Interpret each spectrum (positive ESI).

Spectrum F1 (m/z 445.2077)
265.1433 | 999 C15H21O4+ / 266.1458 | 162 / 247.1317 | 147 C15H19O3+ / 193.0853 | 52 C11H13O3+ / 217.1231 | 38 C14H17O2+ / 187.1117 | 36 C13H15O+ / 175.0735 | 33 / 159.1160 | 28 / 201.1297 | 27 / 235.1341 | 24 C14H19O3+
Call: C21H32O10, [M+H]+: CC(C=CC1(O)C2(C)COC1(C)CC(OC1OC(CO)C(O)C(O)C1O)C2)=CC(=O)O or an isomer (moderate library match). Belongs to Lipids and lipid-like molecules / Prenol lipids. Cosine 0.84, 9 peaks. Retention time: 2.5 min.

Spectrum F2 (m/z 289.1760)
271.1652 | 999 C13H23N2O4+ (H2O lost) / 130.0503 | 449 C5H8NO3+ / 272.1671 | 410 / 147.0762 | 366 C5H11N2O3+ / 125.0961 | 362 C8H13O+ / 289.1745 | 260 precursor / 254.1400 | 250 C13H20NO4+ (H2O + NH3 lost) / 129.0656 | 194 C5H9N2O2+ / 101.0706 | 154 C4H9N2O+ / 253.1556 | 133 C13H21N2O3+ (2 H2O lost)
Call: Ion C13H25N2O5+, likely [M+H]+ of C13H24N2O5; structure open. Likely class: Carboxylic acids and derivatives. Retention time: 2.5 min.
Structure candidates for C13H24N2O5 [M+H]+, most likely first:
  5-amino-2-(3-hydroxyoctanoylamino)-5-oxopentanoic acid, CCCCCC(O)CC(=O)NC(CCC(N)=O)C(=O)O (in silico) 0.17
  CCCCC(C)(O)CC(=O)NC(CCC(N)=O)C(=O)O 0.06
  other 0.77

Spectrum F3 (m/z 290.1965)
290.1966 | 999 precursor / 145.0497 | 108 C6H9O4+ / 85.0290 | 66 C4H5O2+ / 139.0391 | 43 C7H7O3+ / 144.1016 | 34 C7H14NO2+ / 165.0538 | 29 / 123.0442 | 27 C7H7O2+ / 272.1649 | 22 / 147.0443 | 21 C9H7O2+ / 204.1253 | 15 C9H18NO4+ (C5H10O lost)
Call: CAR 7:0;O, C14H27NO5, [M+H]+; acylcarnitine by its class-specific fragments. Retention time: 2.1 min.

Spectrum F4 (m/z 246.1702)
246.1705 | 999 precursor / 85.0294 | 286 C4H5O2+ / 187.0947 | 270 C9H15O4+ (C3H9N lost) / 227.1199 | 76 / 85.0615 | 73 / 86.0962 | 71 C5H12N+ / 151.0739 | 64 C9H11O2+ (C3H13NO2 lost) / 151.1253 | 64 / 229.0980 | 62 / 132.1035 | 60 C6H14NO2+
Call: The ion is C12H24NO4+. Retention time: 2.0 min.

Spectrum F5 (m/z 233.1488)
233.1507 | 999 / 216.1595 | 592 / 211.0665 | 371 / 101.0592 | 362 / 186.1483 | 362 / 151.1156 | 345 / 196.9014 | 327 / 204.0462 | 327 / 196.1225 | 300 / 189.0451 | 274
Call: Unknown. Retention time: 2.1 min.

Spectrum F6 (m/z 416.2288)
416.2268 | 999 precursor / 216.1229 | 598 C10H18NO4+ / 202.1073 | 224 C9H16NO4+ / 123.1159 | 154 C9H15+ / 159.0644 | 106 C7H11O4+ / 217.1263 | 96 / 115.0390 | 58 C5H7O3+ / 176.0896 | 58 / 124.1194 | 44 / 257.1410 | 43 C13H21O5+
Call: Ion C20H34NO8+, likely [M+H]+ of C20H33NO8; structure open. Retention time: 2.5 min.
Structure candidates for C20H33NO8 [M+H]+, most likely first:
  COC(=O)CCC(=O)OCCN1C(C)(C)CC(OC(=O)CCC(=O)O)CC1(C)C (in silico) 0.17
  other 0.83

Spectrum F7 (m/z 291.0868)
139.0396 | 999 C7H7O3+ / 291.0863 | 798 precursor / 123.0454 | 520 C7H7O2+ / 147.0444 | 244 C9H7O2+ / 161.0585 | 194 C10H9O2+ / 189.0545 | 188 C11H9O3+ / 165.0540 | 181 C9H9O3+ / 207.0647 | 154 C11H11O4+ (C4H4O2 lost) / 151.0399 | 145 C8H7O3+ / 124.0474 | 127
Call: The ion is C15H15O6+. Likely class: Flavonoids. Retention time: 2.0 min.

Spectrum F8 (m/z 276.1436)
258.1323 | 999 C12H20NO5+ (H2O lost) / 148.0613 | 562 C5H10NO4+ / 111.0802 | 327 C7H11O+ / 259.1372 | 269 / 130.0486 | 177 C5H8NO3+ / 276.1460 | 134 precursor / 241.1511 | 121 / 258.0865 | 108 / 260.1327 | 92 / 102.0541 | 91 C4H8NO2+
Call: Ion C12H22NO6+, likely [M+H]+ of C12H21NO6; structure open. Retention time: 2.3 min.
Structure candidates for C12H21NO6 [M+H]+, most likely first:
  2-(3-hydroxyheptanoylamino)pentanedioic acid, CCCCC(O)CC(=O)NC(CCC(=O)O)C(=O)O (in silico) 0.10
  CCCC(O)CCC(=O)NC(CCC(=O)O)C(=O)O (in silico) 0.08
  other 0.82

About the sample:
Species: Homo sapiens
Instrument: maXis
Preparation in this study: Swabs extracted in 50:50 ethanol-water, dried and resuspended with internal standards; UPLC C18 reverse phase, Maxis Impact II QTOF, positive ESI, data-dependent MS/MS.
Run details: material: skin swab, armpit; clinical group: healthy; method: reverse phase C18, positive ESI, Maxis Impact II; time: Week 8
Dataset: Lululemon clothes study
Repository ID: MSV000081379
